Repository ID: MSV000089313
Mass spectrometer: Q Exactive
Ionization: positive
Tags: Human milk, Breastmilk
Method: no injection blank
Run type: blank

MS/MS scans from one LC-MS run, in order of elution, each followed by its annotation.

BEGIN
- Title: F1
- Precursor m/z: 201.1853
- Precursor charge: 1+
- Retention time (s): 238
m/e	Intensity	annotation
55.055	140	C4H7+
67.055	388	C5H7+
69.070	242	C5H9+
71.050	156	C4H7O+
81.070	553	C6H9+
83.086	346	C6H11+
95.049	216
95.086	999	C7H11+
97.101	179	C7H13+
109.101	917	C8H13+ (loss of C4H12O2)
123.117	315	C9H15+ (loss of C3H10O2)
128.143	480
131.975	453
132.970	171
160.076	334
165.164	260	C12H21+ (loss of 2 H2O)
175.087	229
183.174	253	C12H23O+ (loss of H2O)
END
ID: Composition C12H25O2+; not identified further. Confidence 0.98.

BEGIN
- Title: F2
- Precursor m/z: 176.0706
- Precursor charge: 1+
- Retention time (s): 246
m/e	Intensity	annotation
68.050	90	C4H6N+
72.081	54
80.050	299	C5H6N+ (loss of C5H4O2)
81.034	177	C5H5O+ (loss of C5H5NO)
108.044	169	C6H6NO+ (loss of C4H4O)
110.097	82
117.070	53	C9H9+ (loss of CHNO2)
118.087	86
126.055	90	C6H8NO2+ (loss of C4H2)
133.076	53
148.076	164	C9H10NO+ (loss of CO)
148.088	60
149.024	93
149.071	69
158.060	61	C10H8NO+ (loss of H2O)
158.081	69
159.092	109
176.071	999	C10H10NO2+ precursor
END
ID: Composition C10H10NO2+; not identified further. Confidence 0.96.

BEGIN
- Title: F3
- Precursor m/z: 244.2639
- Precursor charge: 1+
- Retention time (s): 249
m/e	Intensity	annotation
57.070	32	C4H9+
58.066	31	C3H8N+
62.936	21
71.086	34	C5H11+
76.076	26	C3H10NO+
81.070	62	C6H9+
85.029	24
95.086	60	C7H11+
107.086	31
109.101	32	C8H13+
110.060	22
121.101	22
135.117	58
169.086	48
180.799	23
209.154	32
226.253	27	C15H32N+ (loss of H2O)
244.264	999	C15H34NO+ precursor
END
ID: Composition C15H34NO+; not identified further. Confidence 0.97.
Chance of each structure for C15H33NO [M+H]+: 39% laurixamine, CCCCCCCCCCCCOCCCN; 61% none of these

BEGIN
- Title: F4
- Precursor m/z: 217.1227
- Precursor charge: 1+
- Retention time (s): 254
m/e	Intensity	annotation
80.948	331
81.034	185	C5H5O+
82.945	123
83.049	153	C5H7O+
94.065	200
108.044	117
111.044	999	C6H7O2+
155.071	179
157.102	406	C12H13+ (loss of C2H4O2)
171.117	491	C13H15+ (loss of CH2O2)
173.081	143
175.087	567
176.071	250
189.102	284
189.128	288	C13H17O+ (loss of CO)
190.086	160
199.112	247	C14H15O+ (loss of H2O)
217.123	309	C14H17O2+ precursor
END
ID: Composition C14H17O2+; not identified further. Confidence 0.98.

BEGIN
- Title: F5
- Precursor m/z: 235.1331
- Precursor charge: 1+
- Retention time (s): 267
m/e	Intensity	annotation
57.070	960	C4H9+
71.086	73	C5H11+
73.029	228	C3H5O2+
81.034	118	C5H5O+
89.060	108
90.977	124
91.039	103	C3H7O3+
107.070	100	C4H11O3+
127.039	86	C6H7O3+
161.060	68	C10H9O2+ (loss of C4H10O)
162.067	73
175.076	73	C11H11O2+ (loss of C3H8O)
179.070	621	C10H11O3+ (loss of C4H8)
188.092	78
217.107	110
217.122	86	C14H17O2+ (loss of H2O)
218.081	100
235.133	999	C14H19O3+ precursor
END
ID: Composition C14H19O3+; not identified further. Confidence 0.99.

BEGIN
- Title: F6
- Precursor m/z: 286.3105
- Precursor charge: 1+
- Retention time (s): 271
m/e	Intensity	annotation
57.070	21	C4H9+
62.060	16	C2H8NO+
71.086	16	C5H11+
111.117	16	C8H15+
120.989	14
123.117	16	C9H15+
126.055	30
156.175	20	C10H22N+
174.185	50	C10H24NO+
212.237	14	C14H30N+ (loss of C4H10O)
215.083	26
230.248	168	C14H32NO+ (loss of C4H8)
231.252	31
251.201	30
252.205	14
260.110	13
277.208	13
286.311	999	C18H40NO+ precursor
END
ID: Composition C18H40NO+; not identified further. Confidence 0.99.
Chance of each structure for C18H39NO [M+H]+: 10% 2-(dioctylamino)ethanol, CCCCCCCCN(CCO)CCCCCCCC; 90% none of these

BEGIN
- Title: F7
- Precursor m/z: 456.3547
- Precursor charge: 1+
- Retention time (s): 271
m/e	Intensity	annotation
57.070	161	C4H9+
69.070	70	C5H9+
71.086	296	C5H11+
74.084	52
81.868	54
89.060	999	C4H9O2+
117.091	57	C6H13O2+
132.112	60
133.086	580	C6H13O3+
206.245	61
425.439	65
446.438	61
END
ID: Likely formula C22H46O8 ([M+NH4]+, ion C22H50NO8+). Class: Organooxygen compounds. Confidence 0.96.
Chance of each structure for C22H46O8 [M+NH4]+: 47% CCCCCCCCOCCOCCOCCOCCOCCOCCOCCO; 9% CCCCC(CC)COCCOCCOCCOCCOCCOCCOCCO; 44% none of these

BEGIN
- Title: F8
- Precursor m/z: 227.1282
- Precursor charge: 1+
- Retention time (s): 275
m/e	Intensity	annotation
55.018	64	C3H3O+
55.055	587	C4H7+
69.070	33
73.029	273	C3H5O2+
83.086	999	C6H11+
84.089	65
90.977	648
95.086	121	C7H11+
100.112	51
107.086	42	C8H11+
109.101	73	C8H13+
121.101	36
123.080	32
149.133	40
151.148	28
158.964	77
163.965	30
175.148	29
END
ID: Likely formula C12H18O4 ([M+H]+, ion C12H19O4+). Confidence 0.97.
Chance of each structure for C12H18O4 [M+H]+: 20% 1,6-Bis(acryloyloxy)hexane, C=CC(=O)OCCCCCCOC(=O)C=C; 4% (3-methyl-5-prop-2-enoyloxypentyl) prop-2-enoate, C=CC(=O)OCCC(C)CCOC(=O)C=C; 76% none of these

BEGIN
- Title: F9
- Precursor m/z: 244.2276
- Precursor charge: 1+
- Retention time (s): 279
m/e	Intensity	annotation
55.055	412	C4H7+
62.060	270
69.070	293	C5H9+
73.029	188	C3H5O2+
81.070	225	C6H9+
83.086	892	C6H11+
85.065	175	C5H9O+
95.086	670	C7H11+
107.086	140	C8H11+
109.101	450	C8H13+
121.101	305	C9H13+
123.117	264	C9H15+
135.117	498
149.133	369	C11H17+ (loss of C3H13NO2)
151.148	583	C11H19+ (loss of C3H11NO2)
191.180	999	C14H23+ (loss of 2 H2O + NH3)
227.201	867	C14H27O2+ (loss of NH3)
228.204	164
END
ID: Composition C14H30NO2+; not identified further. Confidence 1.00.

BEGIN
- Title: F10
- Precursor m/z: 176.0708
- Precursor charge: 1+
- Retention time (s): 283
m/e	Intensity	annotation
68.050	83	C4H6N+
80.050	296	C5H6N+ (loss of C5H4O2)
81.034	80	C5H5O+ (loss of C5H5NO)
108.044	197	C6H6NO+ (loss of C4H4O)
111.044	68	C6H7O2+ (loss of C4H3N)
113.060	66
118.087	57
126.055	162	C6H8NO2+ (loss of C4H2)
130.087	64
131.061	52
133.076	61
134.060	52	C8H8NO+ (loss of C2H2O)
141.091	58
148.076	159	C9H10NO+ (loss of CO)
149.024	181
159.081	54
159.092	105
176.071	999	C10H10NO2+ precursor
END
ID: Composition C10H10NO2+; not identified further. Confidence 0.96.

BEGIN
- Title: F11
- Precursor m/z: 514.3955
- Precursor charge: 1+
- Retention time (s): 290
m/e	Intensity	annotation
57.070	98	C4H9+
71.086	344	C5H11+
73.065	81	C4H9O+
85.101	149	C6H13+
89.060	999	C4H9O2+
110.045	37
117.091	50	C6H13O2+
129.168	38
133.086	436	C6H13O3+
177.112	70	C8H17O4+
215.201	60	C13H27O2+
221.139	46	C10H21O5+
243.122	45	C12H19O5+
246.187	46
427.433	46
459.402	48
476.230	44
END
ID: Likely formula C25H52O9 ([M+NH4]+, ion C25H56NO9+). Class: Organooxygen compounds. Confidence 0.94.
Chance of each structure for C25H52O9 [M+NH4]+: 46% CCCCCCCCCOCCOCCOCCOCCOCCOCCOCCOCCO; 3% CC(C)CCCCCCOCCOCCOCCOCCOCCOCCOCCOCCO (in silico); 51% none of these

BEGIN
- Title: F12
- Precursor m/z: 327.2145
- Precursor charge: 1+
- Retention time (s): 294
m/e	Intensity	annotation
55.055	12	C4H7+
64.927	13
83.086	16	C6H11+
85.028	16	C4H5O2+
85.115	14
89.010	15
95.016	50
98.984	106
99.080	18	C6H11O+
177.114	16
184.785	14
203.904	17
302.739	17
327.214	999	C16H32NaO5+ precursor
END
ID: Likely formula C16H32O5 ([M+Na]+, ion C16H32NaO5+). This ion alone may not settle the call. Confidence 0.91.

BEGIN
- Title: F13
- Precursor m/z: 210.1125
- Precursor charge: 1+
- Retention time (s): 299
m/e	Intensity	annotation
59.050	283	C3H7O+
80.948	431
81.034	311	C5H5O+
81.070	263	C6H9+
83.049	225	C5H7O+
89.060	252
95.086	296	C7H11+
107.086	230	C8H11+
109.101	286	C8H13+
111.044	418	C6H7O2+ (loss of C5H9NO)
123.081	411	C8H11O+ (loss of C3H5NO2)
123.117	254	C9H15+ (loss of C2HNO3)
164.071	251	C9H10NO2+ (loss of C2H6O)
166.086	280	C9H12NO2+ (loss of C2H4O)
192.102	539	C11H14NO2+ (loss of H2O)
193.097	257
194.082	217	C10H12NO3+ (loss of CH4)
210.113	999	C11H16NO3+ precursor
END
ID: Composition C11H16NO3+; not identified further. Confidence 0.99.

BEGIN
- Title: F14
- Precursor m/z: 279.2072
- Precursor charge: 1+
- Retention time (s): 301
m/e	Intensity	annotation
57.070	75	C4H9+
69.070	23
73.040	32
80.948	70
81.070	33
95.049	33
95.086	43	C7H11+
99.044	31
101.060	25
107.086	30
109.101	32
123.081	22
149.024	147
163.112	99	C11H15O+
173.042	40
219.175	999	C15H23O+ (loss of CH4N2O)
220.178	189
279.208	26	C16H27N2O2+ precursor
END
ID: Likely formula C16H26N2O2 ([M+H]+, ion C16H27N2O2+). Class: Benzene and substituted derivatives. Confidence 0.95.
Chance of each structure for C16H26N2O2 [M+H]+: 30% (3,5-ditert-butyl-4-hydroxyphenyl)methylurea, CC(C)(C)c1cc(CNC(N)=O)cc(C(C)(C)C)c1O; 9% CN(Cc1cc(C(C)(C)C)c(O)c(C(C)(C)C)c1)N=O (in silico); 61% none of these

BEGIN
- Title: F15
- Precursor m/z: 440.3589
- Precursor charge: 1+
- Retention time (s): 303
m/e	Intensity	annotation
52.961	38
57.070	39
89.060	999	C4H9O2+
90.063	45
90.977	140
131.143	39
133.086	455	C6H13O3+
136.951	36
158.964	47
169.867	38
177.113	131	C8H17O4+
221.019	41
283.175	453	C12H27O7+
297.702	50
309.231	48
END
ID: Likely formula C22H46O7 ([M+NH4]+, ion C22H50NO7+). Class: Organooxygen compounds. Confidence 0.95.
Chance of each structure for C22H46O7 [M+NH4]+: 10% CCCCCCCCC(C)OCCOCCOCCOCCOCCOCCO (in silico); 8% CCCCCC(CCCC)OCCOCCOCCOCCOCCOCCO; 6% CCCCCCC(CCC)OCCOCCOCCOCCOCCOCCO; 4% CCCCCCCCCCOCCOCCOCCOCCOCCOCCO; 4% CCCCCCCC(CC)OCCOCCOCCOCCOCCOCCO (in silico); 68% none of these

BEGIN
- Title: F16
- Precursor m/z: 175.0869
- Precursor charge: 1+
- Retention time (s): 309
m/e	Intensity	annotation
68.050	158	C4H6N+
73.029	84
80.050	408	C5H6N+ (loss of C5H5NO)
81.034	80	C5H5O+ (loss of C5H6N2)
108.044	368	C6H6NO+ (loss of C4H5N)
109.048	52
118.086	51
120.081	90	C8H10N+ (loss of C2HNO)
126.055	239
128.071	55
132.036	57
148.076	194	C9H10NO+ (loss of HCN)
156.103	71
157.076	55	C10H9N2+ (loss of H2O)
158.081	92
158.117	51
159.092	50
175.087	999	C10H11N2O+ precursor
END
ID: Composition C10H11N2O+; not identified further. Confidence 0.99.

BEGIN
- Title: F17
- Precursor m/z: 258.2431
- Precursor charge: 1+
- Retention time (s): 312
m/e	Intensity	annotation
57.070	137	C4H9+
62.061	106	C2H8NO+
71.086	85	C5H11+
72.045	145	C3H6NO+
81.034	77	C5H5O+
81.070	98	C6H9+
105.863	57
109.101	69	C8H13+
121.101	74	C9H13+
124.087	64
230.248	915	C14H32NO+ (loss of CO)
231.251	131
232.108	85
240.232	317	C15H30NO+ (loss of H2O)
241.180	76
241.217	150	C15H29O2+ (loss of NH3)
254.095	58
258.243	999	C15H32NO2+ precursor
END
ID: Composition C15H32NO2+; not identified further. Confidence 0.99.
Chance of each structure for C15H31NO2 [M+H]+: 6% NAE 13:0, CCCCCCCCCCCCC(=O)NCCO; 94% none of these

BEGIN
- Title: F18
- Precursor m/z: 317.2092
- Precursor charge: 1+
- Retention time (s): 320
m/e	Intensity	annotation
61.039	61
64.978	70
69.070	68	C5H9+
81.070	108	C6H9+
83.086	146	C6H11+
95.086	197	C7H11+
97.101	93	C7H13+
109.101	69	C8H13+
113.060	116	C6H9O2+
123.117	71	C9H15+
126.955	60
128.860	65
136.006	61
155.070	61	C8H11O3+
156.123	67
234.763	66
285.309	68
317.209	999	C18H30NaO3+ precursor
END
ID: Composition C18H30NaO3+; not identified further. This ion alone may not settle the call. Confidence 0.98.

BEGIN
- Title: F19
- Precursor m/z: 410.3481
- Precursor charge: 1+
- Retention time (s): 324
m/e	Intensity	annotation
69.070	29
71.086	63	C5H11+
85.101	35
86.111	27
87.044	38
89.060	999
90.063	26
96.982	27
129.056	27
133.086	673
134.089	85
151.097	47	C6H15O4+
177.113	124
195.123	71	C8H19O5+
239.149	814	C10H23O6+
240.153	140
291.158	38
293.980	28
END
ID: Likely formula C21H44O6 ([M+NH4]+, ion C21H48NO6+). Class: Organooxygen compounds. Confidence 0.97.
Chance of each structure for C21H44O6 [M+NH4]+: 43% 2-[2-[2-[2-(2-undecoxyethoxy)ethoxy]ethoxy]ethoxy]ethanol, CCCCCCCCCCCOCCOCCOCCOCCOCCO; 19% CCCCCCCCCC(C)OCCOCCOCCOCCOCCO; 6% CCCCCCCCC(CC)OCCOCCOCCOCCOCCO; 32% none of these

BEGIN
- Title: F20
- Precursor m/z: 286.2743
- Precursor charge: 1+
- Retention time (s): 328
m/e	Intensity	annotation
69.070	456	C5H9+
83.086	294	C6H11+
95.086	363	C7H11+
97.101	193	C7H13+
109.101	880	C8H13+
111.117	225	C8H15+
121.101	222	C9H13+
123.117	703	C9H15+
127.112	311	C8H15O+
135.117	186	C10H15+
137.133	543	C10H17+
149.132	289	C11H17+
163.148	225
191.180	298	C14H23+ (loss of C3H13NO2)
233.226	317	C17H29+ (loss of 2 H2O + NH3)
251.201	181
269.248	999	C17H33O2+ (loss of NH3)
270.251	227
END
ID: Likely formula C17H32O2 ([M+NH4]+, ion C17H36NO2+). Confidence 0.94.

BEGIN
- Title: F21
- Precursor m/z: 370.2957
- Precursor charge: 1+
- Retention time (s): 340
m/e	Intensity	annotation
57.070	224	C4H9+
71.086	475	C5H11+
74.097	88
85.101	329	C6H13+
89.060	372
90.977	51
91.893	72
93.070	66	C7H9+
95.086	63	C7H11+
97.101	54	C7H13+
109.101	80	C8H13+
121.065	676	C8H9O+
133.086	215
139.075	75	C8H11O2+
165.091	570	C10H13O2+
213.182	47
227.128	999	C12H19O4+
228.132	110
END
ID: Composition C21H40NO4+; not identified further. Class: Phenol ethers. Confidence 1.00.

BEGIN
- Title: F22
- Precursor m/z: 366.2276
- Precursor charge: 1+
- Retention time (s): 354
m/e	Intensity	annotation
57.070	193	C4H9+
71.049	37
71.086	341	C5H11+
74.097	30
78.935	33
81.070	33
85.101	30
89.060	191
90.977	37
91.893	35
149.024	999	C8H5O3+
150.027	82
151.097	33
160.085	29
219.066	141
219.117	35
256.234	34
295.026	28
END
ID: Likely formula C20H28O5 ([M+NH4]+, ion C20H32NO5+). Class: Benzene and substituted derivatives. Confidence 0.97.

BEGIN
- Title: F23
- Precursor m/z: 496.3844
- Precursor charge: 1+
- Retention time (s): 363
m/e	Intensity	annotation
58.902	47
78.014	52
78.031	72
87.044	204	C4H7O2+
89.060	999	C4H9O2+
103.039	535	C4H7O3+
131.070	180	C6H11O3+
133.086	557	C6H13O3+
175.097	174	C8H15O4+
177.112	149	C8H17O4+
186.976	66
200.781	66
232.926	66
264.957	68
279.144	94
283.175	363	C12H27O7+
297.155	292	C12H25O8+
END
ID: Likely formula C25H50O8 ([M+NH4]+, ion C25H54NO8+). Class: Carboxylic acids and derivatives. Confidence 0.94.
Chance of each structure for C25H50O8 [M+NH4]+: 7% CCCCCCCCCCCCCOCCOCCOCCOCCOCCOCC(=O)O; 3% CCCCCCCCCCCCCOC(=O)COCCOCCOCCOCCOCCO (in silico); 90% none of these

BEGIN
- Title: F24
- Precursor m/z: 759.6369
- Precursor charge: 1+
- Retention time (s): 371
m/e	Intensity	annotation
60.081	18
86.097	105	C5H12N+
87.044	18
89.060	159
125.000	46	C2H6O4P+
133.086	89
177.112	13
184.073	999	C5H15NO4P+
185.077	50
END
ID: Lipid: SM 38:1;O2 (C43H87N2O6P, [M+H]+).

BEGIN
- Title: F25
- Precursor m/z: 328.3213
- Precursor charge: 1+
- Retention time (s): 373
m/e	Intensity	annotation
57.070	165	C4H9+
69.070	571	C5H9+
71.086	165	C5H11+
81.070	339	C6H9+
83.086	471	C6H11+
95.086	577	C7H11+
97.101	344	C7H13+
109.101	999	C8H13+
111.117	406	C8H15+
121.101	320	C9H13+
123.117	555	C9H15+
137.133	270	C10H17+
149.133	267	C11H17+
151.148	625	C11H19+
191.179	146
282.279	146	C18H36NO+ (loss of C2H6O)
311.294	584	C20H39O2+ (loss of NH3)
312.298	131
END
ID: Likely formula C20H38O2 ([M+NH4]+, ion C20H42NO2+). Confidence 0.95.

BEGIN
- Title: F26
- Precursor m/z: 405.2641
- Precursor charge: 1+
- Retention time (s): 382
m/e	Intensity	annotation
57.070	204	C4H9+
69.070	106	C5H9+
71.086	176	C5H11+
74.097	48
83.086	57	C6H11+
91.891	48
95.086	56	C7H11+
99.080	67	C6H11O+
109.101	648	C8H13+
110.105	60
113.096	79	C7H13O+
127.112	999	C8H15O+
128.115	74
149.024	853	C8H5O3+
167.034	100	C8H7O4+
207.882	50
334.133	46
405.259	48
END
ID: Likely formula C24H36O5 ([M+H]+, ion C24H37O5+). Class: Benzene and substituted derivatives. Confidence 0.94.

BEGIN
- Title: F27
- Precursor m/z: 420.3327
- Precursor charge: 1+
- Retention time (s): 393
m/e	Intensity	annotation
57.034	31
57.070	160	C4H9+
69.070	14
71.086	129	C5H11+
73.029	14
74.097	28
80.948	20
85.101	16
89.060	16
90.977	16
99.044	15
99.117	14
109.102	22
127.112	295	C8H15O+
129.018	15
149.024	358
171.138	999	C10H19O2+
172.141	97
END
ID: Likely formula C22H42O6 ([M+NH4]+, ion C22H46NO6+). Confidence 0.94.
Chance of each structure for C22H42O6 [M+NH4]+: 19% 2-[2-(2-octanoyloxyethoxy)ethoxy]ethyl octanoate, CCCCCCCC(=O)OCCOCCOCCOC(=O)CCCCCCC; 4% Triethylene glycol bis(2-ethylhexanoate), CCCCC(CC)C(=O)OCCOCCOCCOC(=O)C(CC)CCCC; 77% none of these

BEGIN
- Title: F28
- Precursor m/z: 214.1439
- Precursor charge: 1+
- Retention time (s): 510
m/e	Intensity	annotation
80.050	391
81.034	599	C5H5O+
81.070	80	C6H9+
88.076	82
95.086	102	C7H11+
107.086	60	C8H11+
111.044	63	C6H7O2+
120.033	56
121.101	62	C9H13+ (loss of C2H7NO3)
133.101	72	C10H13+ (loss of CH7NO3)
134.861	50
138.091	53
154.098	57
181.123	58
188.071	78
197.071	100
197.118	96	C11H17O3+ (loss of NH3)
214.144	999	C11H20NO3+ precursor
END
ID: Composition C11H20NO3+; not identified further. Confidence 0.97.
